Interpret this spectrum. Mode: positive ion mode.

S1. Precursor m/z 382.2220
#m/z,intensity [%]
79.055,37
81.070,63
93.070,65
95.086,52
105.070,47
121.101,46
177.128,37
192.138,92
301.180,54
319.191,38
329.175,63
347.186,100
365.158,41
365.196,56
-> The ion is C20H32NO6+. (p = 1.00). Retention 476 s.
Peaks: 79.055: C6H7+; 81.070: C6H9+; 93.070: C7H9+; 95.086: C7H11+; 105.070: C8H9+; 121.101: C9H13+; 177.128: C12H17O+; 192.138: C12H18NO+; 301.180: C19H25O3+; 319.191: C19H27O4+; 329.175: C20H25O4+; 347.186: C20H27O5+; 365.196: C20H29O6+

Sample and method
Source given for the study: environmental samples
Acquired on: Q Exactive
Study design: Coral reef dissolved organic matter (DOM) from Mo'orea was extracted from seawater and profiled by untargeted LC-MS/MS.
Method: Q Exactive LC-MS/MS, PPL extract
Material: seawater DOM (PPL extract)
Setting: coral reef, Mo'orea
Study: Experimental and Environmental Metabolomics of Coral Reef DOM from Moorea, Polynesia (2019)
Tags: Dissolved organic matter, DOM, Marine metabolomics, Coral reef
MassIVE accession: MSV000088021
